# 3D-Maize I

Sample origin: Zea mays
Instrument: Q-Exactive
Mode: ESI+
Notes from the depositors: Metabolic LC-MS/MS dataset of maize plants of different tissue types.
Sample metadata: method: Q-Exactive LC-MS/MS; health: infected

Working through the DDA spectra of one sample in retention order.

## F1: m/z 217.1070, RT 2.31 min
83.050|0.14 = C5H7O+
85.065|0.03
89.060|0.11 = C4H9O2+
101.060|0.15 = C5H9O2+
111.044|0.64 = C6H7O2+
112.048|0.05
127.076|0.06 = C7H11O2+ loss of C3H6O3
129.055|0.21 = C6H9O3+ loss of C4H8O2
155.070|1.00 = C8H11O3+ loss of C2H6O2
156.074|0.10
173.081|0.93 = C8H13O4+ loss of C2H4O
174.084|0.10
199.096|0.10 = C10H15O4+ loss of H2O
217.107|0.72 = C10H17O5+ precursor
Composition C10H17O5+; not identified further.

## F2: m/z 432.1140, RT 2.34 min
123.044|0.05 = C7H7O2+
137.047|0.04
166.050|1.00 = C8H8NO3+
167.053|0.05
179.058|0.03
181.037|0.05
194.045|0.22 = C9H8NO4+
195.052|0.08
196.060|0.16 = C9H10NO4+
208.060|0.06 = C10H10NO4+
224.055|0.58 = C10H10NO5+
225.059|0.08
226.071|0.07 = C10H12NO5+
Tentative composition C17H22NO12+.

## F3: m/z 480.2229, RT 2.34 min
93.034|0.12 = C6H5O+
106.042|0.07
121.065|0.14 = C8H9O+
125.060|0.07 = C7H9O2+
149.060|0.39 = C9H9O2+
150.063|0.04
153.091|0.14 = C9H13O2+
177.055|0.35 = C10H9O3+
178.058|0.04
181.086|0.30 = C10H13O3+
182.090|0.04
209.081|1.00 = C11H13O4+
210.084|0.17
Likely formula C24H30O9 ([M+NH4]+, ion C24H34NO9+).

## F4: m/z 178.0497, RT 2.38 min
95.050|0.07 = C6H7O+ loss of C3HNO2
122.060|0.10 = C7H8NO+ loss of C2O2
135.032|0.09
145.028|0.06
150.055|1.00 = C8H8NO2+ loss of CO
151.058|0.09
152.107|0.25
165.042|0.08
178.050|0.34 = C9H8NO3+ precursor
Composition C9H8NO3+; not identified further.

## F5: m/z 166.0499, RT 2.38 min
95.050|0.13 = C6H7O+ loss of C2HNO2
96.053|0.01
107.037|0.01
110.060|0.05 = C6H8NO+ loss of C2O2
122.060|0.12 = C7H8NO+ loss of CO2
123.044|0.15 = C7H7O2+ loss of HNCO
124.048|0.01
138.055|0.03 = C7H8NO2+ loss of CO
141.055|0.02
151.026|0.03 = C7H5NO3+•
166.050|1.00 = C8H8NO3+ precursor
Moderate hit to Coixol, c1cc2[nH]c(=O)oc2cc1OC; C8H7NO3 as [M+H]+. The formula is firmer than the structure. May be an in-source fragment of F2.

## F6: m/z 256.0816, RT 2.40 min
110.037|0.05
123.044|0.05 = C7H7O2+
125.060|0.07 = C7H9O2+
136.039|0.04 = C7H6NO2+
137.047|0.31 = C7H7NO2+•
152.071|0.04 = C8H10NO2+
153.054|0.18 = C8H9O3+
164.034|0.05 = C8H6NO3+ loss of C3H8O3
166.013|0.05 = C7H4NO4+ loss of C4H10O2
168.065|0.04 = C8H10NO3+ loss of C3H4O3
181.037|0.34 = C8H7NO4+•
196.060|1.00 = C9H10NO4+ loss of C2H4O2
197.064|0.13
225.063|0.05
Likely formula C11H13NO6 ([M+H]+, ion C11H14NO6+).

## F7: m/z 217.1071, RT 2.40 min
83.050|0.15 = C5H7O+
89.060|0.12 = C4H9O2+
101.060|0.15 = C5H9O2+
111.044|0.67 = C6H7O2+
112.048|0.05
127.076|0.04 = C7H11O2+ loss of C3H6O3
129.055|0.18 = C6H9O3+ loss of C4H8O2
155.070|1.00 = C8H11O3+ loss of C2H6O2
156.074|0.10
173.081|0.97 = C8H13O4+ loss of C2H4O
174.084|0.11
199.096|0.11 = C10H15O4+ loss of H2O
217.107|0.77 = C10H17O5+ precursor
Composition C10H17O5+; not identified further.

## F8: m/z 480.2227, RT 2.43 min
93.034|0.11 = C6H5O+
106.042|0.08
121.065|0.14 = C8H9O+
125.060|0.06 = C7H9O2+
149.060|0.38 = C9H9O2+
150.063|0.05
153.091|0.13 = C9H13O2+
177.055|0.34 = C10H9O3+
178.058|0.05
181.086|0.28 = C10H13O3+
182.090|0.04
209.081|1.00 = C11H13O4+
210.084|0.15
Likely formula C24H30O9 ([M+NH4]+, ion C24H34NO9+).

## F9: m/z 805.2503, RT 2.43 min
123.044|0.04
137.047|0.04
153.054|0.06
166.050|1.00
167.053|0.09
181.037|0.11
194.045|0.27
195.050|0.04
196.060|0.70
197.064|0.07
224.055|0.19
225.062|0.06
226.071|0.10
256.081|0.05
No confident match or formula.

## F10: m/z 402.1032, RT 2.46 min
95.050|0.04
110.060|0.09 = C6H8NO+
166.050|0.33 = C8H8NO3+
167.053|0.04
178.050|0.13 = C9H8NO3+
194.045|1.00 = C9H8NO4+
195.048|0.12
212.055|0.04 = C9H10NO5+
Likely formula C16H19NO11 ([M+H]+, ion C16H20NO11+).

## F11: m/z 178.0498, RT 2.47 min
95.050|0.08 = C6H7O+ loss of C3HNO2
122.060|0.10 = C7H8NO+ loss of C2O2
135.032|0.08
145.028|0.07
150.055|1.00 = C8H8NO2+ loss of CO
151.058|0.10
152.107|0.15
165.042|0.08
178.050|0.37 = C9H8NO3+ precursor
Composition C9H8NO3+; not identified further.

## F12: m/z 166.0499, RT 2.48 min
84.960|0.02
95.050|0.12 = C6H7O+ loss of C2HNO2
96.053|0.01
107.038|0.01
110.060|0.06 = C6H8NO+ loss of C2O2
122.060|0.10 = C7H8NO+ loss of CO2
123.044|0.13 = C7H7O2+ loss of HNCO
124.047|0.01
138.055|0.03 = C7H8NO2+ loss of CO
141.055|0.02
151.026|0.03 = C7H5NO3+•
166.050|1.00 = C8H8NO3+ precursor
Formula C8H7NO3, ion [M+H]+. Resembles Coixol (COc1ccc2[nH]c(=O)oc2c1) but not peak for peak; possibly an isomer. Possibly an in-source product of F9.

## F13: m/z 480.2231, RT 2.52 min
93.034|0.10 = C6H5O+
106.042|0.07
121.065|0.14 = C8H9O+
125.060|0.06 = C7H9O2+
149.060|0.37 = C9H9O2+
150.063|0.04
153.091|0.13 = C9H13O2+
177.055|0.31 = C10H9O3+
178.058|0.04
181.086|0.28 = C10H13O3+
182.090|0.04
209.081|1.00 = C11H13O4+
210.084|0.15
Likely formula C24H30O9 ([M+NH4]+, ion C24H34NO9+).

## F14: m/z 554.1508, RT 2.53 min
81.034|0.05 = C5H5O+
85.029|0.06 = C4H5O2+
151.039|0.85 = C8H7O3+
152.042|0.09
169.049|0.15 = C8H9O4+
181.049|1.00 = C9H9O4+
182.053|0.11
189.091|0.09 = C12H13O2+
199.060|0.08 = C9H11O5+
233.081|0.41 = C13H13O4+
234.084|0.08
251.091|0.06 = C13H15O5+
295.081|0.07 = C14H15O7+
325.091|0.06 = C15H17O8+
Composition C24H28NO14+; not identified further.

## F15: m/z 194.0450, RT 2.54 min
95.050|0.08 = C6H7O+ loss of C3HNO3
110.060|0.12 = C6H8NO+ loss of C3O3
122.060|0.04
123.044|0.05 = C7H7O2+ loss of C2HNO2
137.047|0.04
138.055|0.04
145.028|0.09
150.055|0.04 = C8H8NO2+ loss of CO2
151.026|0.04
166.050|1.00 = C8H8NO3+ loss of CO
167.053|0.10
177.054|0.14
178.049|0.06
194.045|0.16 = C9H8NO4+ precursor
Composition C9H8NO4+; not identified further.

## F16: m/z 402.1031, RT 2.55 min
95.050|0.04
110.060|0.07 = C6H8NO+
166.050|0.34 = C8H8NO3+
167.056|0.04
177.055|0.05 = C10H9O3+
194.045|1.00 = C9H8NO4+
195.048|0.12
196.063|0.03
201.055|0.06 = C12H9O3+
212.055|0.04 = C9H10NO5+
224.040|0.06 = C6H10NO8+
224.059|0.04
Likely formula C16H19NO11 ([M+H]+, ion C16H20NO11+).

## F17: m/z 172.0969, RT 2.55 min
86.061|0.03
87.045|1.00 = C4H7O2+ loss of C4H7NO
88.048|0.05
100.113|0.03
101.060|0.03
111.044|0.06 = C6H7O2+ loss of C2H7NO
129.055|0.04
155.070|0.08 = C8H11O3+ loss of NH3
172.097|0.24 = C8H14NO3+ precursor
Composition C8H14NO3+; not identified further.

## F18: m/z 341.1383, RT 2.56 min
137.060|1.00 = C8H9O2+
138.063|0.12
161.060|0.17 = C10H9O2+
175.075|0.30 = C11H11O2+
181.050|0.15 = C9H9O4+
187.075|0.18 = C12H11O2+
199.075|0.08 = C13H11O2+
219.080|0.11 = C16H11O+
247.075|0.07 = C17H11O2+ loss of C3H10O3
251.106|0.28 = C17H15O2+ loss of C3H6O3
252.110|0.08
279.101|0.19 = C18H15O3+ loss of C2H6O2
291.106|0.07
311.128|0.18 = C19H19O4+ loss of CH2O
Composition C20H21O5+; not identified further.

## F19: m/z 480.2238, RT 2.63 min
93.034|0.11 = C6H5O+
106.043|0.07
121.065|0.13 = C8H9O+
124.039|0.09
125.061|0.08
149.060|0.40 = C9H9O2+
153.091|0.14 = C9H13O2+
177.055|0.37 = C10H9O3+
178.058|0.05
181.086|0.30 = C10H13O3+
182.092|0.05
194.045|0.08 = C9H8NO4+
209.081|1.00 = C11H13O4+
210.085|0.18
Likely formula C24H30O9 ([M+NH4]+, ion C24H34NO9+).

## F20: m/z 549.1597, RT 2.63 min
89.060|0.90 = C4H9O2+
133.086|0.55 = C6H13O3+
166.050|0.81
301.071|0.47 = C16H13O6+
337.070|0.50 = C19H13O6+
349.070|0.43
379.081|0.61
391.080|0.51
405.096|0.48
409.091|0.48
433.092|0.40 = C24H17O8+
469.112|0.44 = C24H21O10+ loss of C2H8O3
495.129|1.00 = C26H23O10+ loss of 3 H2O
513.138|0.67 = C26H25O11+ loss of 2 H2O
Likely formula C26H28O13 ([M+H]+, ion C26H29O13+).

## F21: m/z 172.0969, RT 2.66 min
83.050|0.03
86.061|0.03
87.045|1.00 = C4H7O2+ loss of C4H7NO
88.048|0.04
89.071|0.05
100.112|0.05 = C6H14N+ loss of C2O3
101.060|0.06 = C5H9O2+ loss of C3H5NO
111.044|0.07 = C6H7O2+ loss of C2H7NO
128.144|0.04
129.055|0.05 = C6H9O3+ loss of C2H5N
155.070|0.08 = C8H11O3+ loss of NH3
172.097|0.25 = C8H14NO3+ precursor
Composition C8H14NO3+; not identified further.

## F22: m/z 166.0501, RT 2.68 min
84.960|0.09
95.050|0.11 = C6H7O+ loss of C2HNO2
96.053|0.01
102.971|0.02
110.060|0.05 = C6H8NO+ loss of C2O2
120.981|0.01
122.060|0.10 = C7H8NO+ loss of CO2
123.044|0.12 = C7H7O2+ loss of HNCO
123.065|0.01
124.049|0.01
138.055|0.03 = C7H8NO2+ loss of CO
141.055|0.02
151.026|0.03 = C7H5NO3+•
166.050|1.00 = C8H8NO3+ precursor
Composition C8H8NO3+; not identified further. Possibly formed in the source.

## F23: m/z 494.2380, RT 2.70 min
93.034|0.11 = C6H5O+
106.042|0.07
121.065|0.13 = C8H9O+
125.060|0.07 = C7H9O2+
127.000|0.04
149.060|0.39 = C9H9O2+
153.091|0.15 = C9H13O2+
177.055|0.32 = C10H9O3+
178.059|0.05
181.086|0.31 = C10H13O3+
191.070|0.04 = C11H11O3+
209.081|1.00 = C11H13O4+
210.084|0.15
465.087|0.06
Likely formula C25H32O9 ([M+NH4]+, ion C25H36NO9+).
Chance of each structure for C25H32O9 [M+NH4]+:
- COc1cc(C(OC(C)=O)C(C)Oc2c(OC)cc(C=CCO)cc2OC)cc(OC)c1OC: 12%
- none of these: 88%

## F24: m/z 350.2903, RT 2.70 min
81.071|0.08 = C6H9+
95.086|0.06 = C7H11+
109.101|0.05 = C8H13+
121.102|0.04 = C9H13+
260.237|0.06 = C18H30N+ loss of H10O5
278.248|0.18 = C18H32NO+ loss of H8O4
279.252|0.05
296.258|0.26 = C18H34NO2+ loss of 3 H2O
297.261|0.07
314.269|0.25 = C18H36NO3+ loss of 2 H2O
315.272|0.05
332.279|0.46 = C18H38NO4+ loss of H2O
333.282|0.12
350.290|1.00 = C18H40NO5+ precursor
Likely formula C18H39NO5 ([M+H]+, ion C18H40NO5+).

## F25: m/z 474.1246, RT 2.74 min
85.029|0.09 = C4H5O2+
89.060|0.06 = C4H9O2+
95.050|0.05 = C6H7O+
97.029|0.06 = C5H5O2+
107.049|0.06 = C7H7O+
109.029|0.06 = C6H5O2+
123.044|0.04 = C7H7O2+
127.039|0.09 = C6H7O3+
133.086|0.04 = C6H13O3+
149.047|0.06
166.050|1.00 = C8H8NO3+
167.054|0.09
194.045|0.14 = C9H8NO4+
208.060|0.11 = C10H10NO4+
Composition C19H24NO13+; not identified further. Likely class: Organooxygen compounds.

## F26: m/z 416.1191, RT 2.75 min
95.050|0.06 = C6H7O+
110.060|0.03
120.045|0.04 = C7H6NO+
122.060|0.03
123.044|0.05 = C7H7O2+
127.039|0.03
138.055|0.04
149.047|0.07
165.042|0.06
166.050|1.00 = C8H8NO3+
167.053|0.10
194.045|0.11 = C9H8NO4+
195.051|0.03
208.060|0.13 = C10H10NO4+
Likely formula C17H21NO11 ([M+H]+, ion C17H22NO11+).

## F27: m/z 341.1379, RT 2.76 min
89.060|0.26
114.092|0.11
133.066|0.08
133.088|0.17
137.060|1.00 = C8H9O2+
161.060|0.13 = C10H9O2+
175.075|0.28 = C11H11O2+
181.049|0.85 = C9H9O4+
187.076|0.22 = C12H11O2+
199.076|0.10 = C13H11O2+
219.081|0.10 = C16H11O+
251.107|0.27 = C17H15O2+ loss of C3H6O3
279.102|0.26 = C18H15O3+ loss of C2H6O2
311.127|0.20 = C19H19O4+ loss of CH2O
Composition C20H21O5+; not identified further.

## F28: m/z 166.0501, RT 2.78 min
84.960|0.06
95.050|0.11 = C6H7O+ loss of C2HNO2
96.053|0.01
102.971|0.02
107.086|0.01
110.060|0.05 = C6H8NO+ loss of C2O2
120.981|0.01
122.060|0.11 = C7H8NO+ loss of CO2
123.044|0.13 = C7H7O2+ loss of HNCO
124.047|0.01
138.055|0.03 = C7H8NO2+ loss of CO
141.055|0.02
151.026|0.03 = C7H5NO3+•
166.050|1.00 = C8H8NO3+ precursor
Composition C8H8NO3+; not identified further. Possibly formed in the source.

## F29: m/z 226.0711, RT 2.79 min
95.050|0.11 = C6H7O+
110.060|0.12 = C6H8NO+
122.060|0.08 = C7H8NO+
123.044|0.09 = C7H7O2+
138.055|0.08 = C7H8NO2+ loss of C3H4O3
151.026|0.04
166.050|1.00 = C8H8NO3+ loss of C2H4O2
167.053|0.11
Composition C10H12NO5+; not identified further.

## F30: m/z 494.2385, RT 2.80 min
93.034|0.10 = C6H5O+
106.042|0.07
121.065|0.12 = C8H9O+
125.060|0.06 = C7H9O2+
149.060|0.35 = C9H9O2+
150.063|0.04
153.091|0.13 = C9H13O2+
177.055|0.30 = C10H9O3+
178.059|0.04
181.086|0.30 = C10H13O3+
182.089|0.04
191.070|0.04
209.081|1.00 = C11H13O4+
210.084|0.15
Likely formula C25H32O9 ([M+NH4]+, ion C25H36NO9+).
Chance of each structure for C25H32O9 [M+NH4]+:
- COc1cc(C(OC(C)=O)C(C)Oc2c(OC)cc(C=CCO)cc2OC)cc(OC)c1OC: 12%
- none of these: 88%
